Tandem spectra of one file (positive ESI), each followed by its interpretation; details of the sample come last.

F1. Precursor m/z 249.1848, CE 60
90.0464:36 91.0542:59[C7H7+ (loss of C9H18O2)] 103.0543:41[C8H7+ (loss of C8H18O2)] 115.0543:28 117.0699:106[C9H9+ (loss of C7H16O2)] 118.0413:39 118.0777:142[C9H10+•] 133.0649:406[C9H9O+ (loss of C7H16O)] 161.0963:999[C11H13O+ (loss of C5H12O)] 176.1197:51
-> Composition C16H25O2+; not identified further. RT 563 s.

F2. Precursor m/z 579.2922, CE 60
245.0795:27 301.1060:24 301.1415:999[C16H22NaO4+]
-> Composition C32H44NaO8+; not identified further. RT 567 s.

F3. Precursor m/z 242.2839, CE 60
57.0701:124 58.0653:97[C3H8N+ (loss of C13H28)] 69.0698:22 71.0855:22 100.1122:167[C6H14N+ (loss of C10H22)] 130.1590:32[C8H20N+ (loss of C8H16)] 142.1591:188[C9H20N+ (loss of C7H16)] 184.2059:22[C12H26N+ (loss of C4H10)] 186.2219:64[C12H28N+ (loss of C4H8)] 242.2843:999[C16H36N+ (precursor)]
-> Tentative: Tetrabutylammonium (C16H36N, [M]+), CCCC[N+](CCCC)(CCCC)CCCC, or a close isomer. RT 568 s.

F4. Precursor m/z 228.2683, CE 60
53.0024:12 55.0542:26[C4H7+ (loss of C11H27N)] 57.0701:202[C4H9+ (loss of C11H25N)] 67.0541:18 71.0855:83[C5H11+ (loss of C10H23N)] 81.0697:15 85.1011:28[C6H13+ (loss of C9H21N)] 90.9766:10 95.0853:29 228.2687:999[C15H34N+ (precursor)]
-> Composition C15H34N+; not identified further. RT 570 s.

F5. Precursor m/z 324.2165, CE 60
65.0386:84[C5H5+] 74.0965:33 112.0750:26 121.0287:128[C7H5O2+] 121.0391:34 136.0559:29 149.0235:999[C8H5O3+ (loss of C10H25NO)] 199.7905:30
-> Composition C18H30NO4+; not identified further. Likely class: Benzene and substituted derivatives. RT 571 s.

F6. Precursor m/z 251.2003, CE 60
67.0542:264[C5H7+ (loss of C11H20O2)] 69.0699:192[C5H9+ (loss of C11H18O2)] 81.0699:367[C6H9+ (loss of C10H18O2)] 93.0699:307[C7H9+ (loss of C9H18O2)] 95.0855:554[C7H11+ (loss of C9H16O2)] 107.0856:321[C8H11+ (loss of C8H16O2)] 109.1012:480[C8H13+ (loss of C8H14O2)] 121.1012:323[C9H13+ (loss of C7H14O2)] 135.1168:233[C10H15+ (loss of C6H12O2)] 191.1795:999[C14H23+ (loss of C2H4O2)]
-> [M+H]+ of Sclareolide (C16H26O2); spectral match. CC1(C)CCCC2(C)C1CCC1(C)OC(=O)CC12. Belongs to Naphthofurans. RT 572 s.

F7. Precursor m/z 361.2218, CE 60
57.0701:64[C4H9+ (piece *CCCC)] 68.9971:541[C3HO2+] 87.0078:63[C3H3O3+] 111.0076:82[C5H3O3+] 129.0183:999[C5H5O4+] 139.0026:75 157.0132:68[C6H5O5+] 185.0811:217[C9H13O4+ (loss of C9H20O3)]
-> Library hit: Tributyl citrate; C18H32O7; [M+H]+; CCCCOC(=O)CC(O)(CC(=O)OCCCC)C(=O)OCCCC. RT 576 s.

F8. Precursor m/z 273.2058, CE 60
55.0544:283[C4H7+] 67.0543:275[C5H7+] 69.0699:926[C5H9+] 79.0543:435[C6H7+ (loss of C9H22O4)] 81.0699:430[C6H9+ (loss of C9H20O4)] 93.0700:593[C7H9+ (loss of C8H20O4)] 95.0856:328[C7H11+ (loss of C8H18O4)] 121.1013:703[C9H13+ (loss of C6H16O4)] 139.1118:999[C9H15O+ (loss of C6H14O3)] 203.1280:277[C10H19O4+ (loss of C5H10)]
-> Ion C15H29O4+, likely [M+H]+ of C15H28O4; structure open. Likely class: Fatty Acyls. RT 585 s.
Candidates for C15H28O4 [M+H]+, with the chance of each: 10-O-butyl 1-O-methyl decanedioate, CCCCOC(=O)CCCCCCCCC(=O)OC 48%; something else 52%

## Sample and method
Acquired on: Thermo Q Exactive Orbitrap
Study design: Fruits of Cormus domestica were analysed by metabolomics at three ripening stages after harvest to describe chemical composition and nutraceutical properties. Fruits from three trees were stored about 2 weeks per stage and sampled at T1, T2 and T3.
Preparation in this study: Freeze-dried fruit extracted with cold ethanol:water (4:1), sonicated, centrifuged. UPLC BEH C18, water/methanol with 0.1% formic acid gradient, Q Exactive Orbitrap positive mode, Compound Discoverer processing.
This injection: run type: standard; material: cytokinin standard mix; method: positive mode, data-dependent top5 MS2; chromatography: Reversed phase; ACQUITY UPLC BEH C18 (100 x 2.1mm,1.7um)
Title: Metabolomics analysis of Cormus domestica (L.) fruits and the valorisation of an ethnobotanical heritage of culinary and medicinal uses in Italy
